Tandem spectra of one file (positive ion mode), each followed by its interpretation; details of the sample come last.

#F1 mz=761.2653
m/z:167.065, ab:6
m/z:181.049, ab:100, id:C9H9O4+
m/z:182.051, ab:12
m/z:199.060, ab:12, id:C9H11O5+
m/z:205.083, ab:4
m/z:247.096, ab:7, id:C14H15O4+
m/z:251.111, ab:5, id:C10H19O7+
m/z:265.106, ab:11, id:C14H17O5+
m/z:330.103, ab:7
m/z:339.128, ab:5, id:C13H23O10+
m/z:343.098, ab:26, id:C22H15O4+
m/z:344.107, ab:8
m/z:401.157, ab:13, id:C22H25O7+
m/z:421.210, ab:5, id:C19H33O10+
ID: Ion C37H45O17+, likely [M+H]+ of C37H44O17; structure open. Class: Lignan glycosides. (p = 0.92). RT = 3.6 min.
Candidates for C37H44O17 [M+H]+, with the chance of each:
COc1cc(C(=O)OCC2OC(Oc3c(OC)cc(C4OCC5C(c6cc(OC)c(O)c(OC)c6)OCC45)cc3OC)C(O)C(O)C2O)cc(OC)c1O (in silico), p=21%
none of these, p=79%

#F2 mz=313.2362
m/z:149.059, ab:44, id:C9H9O2+
m/z:149.131, ab:17, id:C11H17+
m/z:159.113, ab:16
m/z:161.132, ab:17, id:C12H17+
m/z:173.117, ab:83, id:C9H17O3+
m/z:174.120, ab:18
m/z:195.138, ab:35, id:C12H19O2+
m/z:213.144, ab:27
m/z:241.194, ab:14, id:C18H25+ loss of H8O4
m/z:277.214, ab:100, id:C18H29O2+ loss of 2 H2O
m/z:278.223, ab:34
m/z:295.134, ab:20
m/z:295.224, ab:75, id:C18H31O3+ loss of H2O
m/z:296.232, ab:43
ID: The ion is C18H33O4+. (p = 0.98). RT = 4.2 min

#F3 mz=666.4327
m/z:184.073, ab:100, id:C5H15NO4P+
m/z:185.076, ab:5
m/z:666.432, ab:51, id:C33H65NO10P+ (precursor)
ID: The ion is C33H65NO10P+. (p = 0.96). RT = 6.4 min

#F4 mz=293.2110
m/z:107.081, ab:14
m/z:127.075, ab:16, id:C7H11O2+
m/z:137.102, ab:12
m/z:139.109, ab:8
m/z:151.118, ab:7
m/z:163.113, ab:9
m/z:165.086, ab:7
m/z:173.096, ab:8
m/z:189.117, ab:17
m/z:257.191, ab:12, id:C18H25O+ loss of 2 H2O
m/z:273.184, ab:8
m/z:275.200, ab:100, id:C18H27O2+ loss of H2O
m/z:276.209, ab:9
m/z:293.212, ab:67, id:C18H29O3+ (precursor)
ID: The ion is C18H29O3+. (p = 0.99). RT = 4.0 min

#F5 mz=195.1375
m/z:81.069, ab:6, id:C6H9+
m/z:93.069, ab:8, id:C7H9+
m/z:107.086, ab:12, id:C8H11+ loss of C4H8O2
m/z:111.082, ab:8
m/z:121.105, ab:6
m/z:123.116, ab:8, id:C9H15+ loss of C3H4O2
m/z:131.086, ab:7, id:C10H11+ loss of C2H8O2
m/z:133.101, ab:24, id:C10H13+ loss of C2H6O2
m/z:135.118, ab:9
m/z:149.134, ab:12, id:C11H17+ loss of CH2O2
m/z:159.115, ab:12
m/z:167.143, ab:5, id:C11H19O+ loss of CO
m/z:177.129, ab:7
m/z:195.137, ab:100, id:C12H19O2+ (precursor)
ID: The ion is C12H19O2+. (p = 1.00). RT = 4.2 min

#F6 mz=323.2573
m/z:82.074, ab:4
m/z:95.086, ab:15, id:C7H11+
m/z:109.102, ab:5, id:C8H13+
m/z:123.114, ab:7
m/z:137.100, ab:5
m/z:137.135, ab:6
m/z:151.150, ab:5
m/z:161.126, ab:5
m/z:163.147, ab:5, id:C12H19+
m/z:191.149, ab:5
m/z:243.212, ab:17, id:C18H27+ loss of C2H8O3
m/z:261.222, ab:51, id:C18H29O+ loss of C2H6O2
m/z:262.225, ab:11
m/z:323.258, ab:100, id:C20H35O3+ (precursor)
ID: The ion is C20H35O3+. (p = 0.99). RT = 6.0 min

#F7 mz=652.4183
m/z:133.086, ab:4
m/z:177.112, ab:4, id:C8H17O4+
m/z:184.072, ab:100, id:C5H15NO4P+
m/z:185.073, ab:3
m/z:221.128, ab:4
m/z:247.202, ab:4
m/z:257.162, ab:5
m/z:291.233, ab:4
m/z:337.107, ab:5
m/z:338.112, ab:3
m/z:617.404, ab:4
m/z:649.445, ab:60
m/z:650.447, ab:38
m/z:652.416, ab:51, id:C32H63NO10P+ (precursor)
ID: The ion is C32H63NO10P+. Class: Glycerophospholipids. (p = 0.96). RT = 6.3 min

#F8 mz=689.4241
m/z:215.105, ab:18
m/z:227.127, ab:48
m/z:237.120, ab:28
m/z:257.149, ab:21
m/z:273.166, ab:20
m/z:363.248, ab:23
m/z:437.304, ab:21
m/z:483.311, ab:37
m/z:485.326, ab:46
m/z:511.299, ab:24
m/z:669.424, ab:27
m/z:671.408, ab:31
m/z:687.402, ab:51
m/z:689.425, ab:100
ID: Unknown. RT = 6.0 min

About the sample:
Instrument: maXis
Run type: blank
Study: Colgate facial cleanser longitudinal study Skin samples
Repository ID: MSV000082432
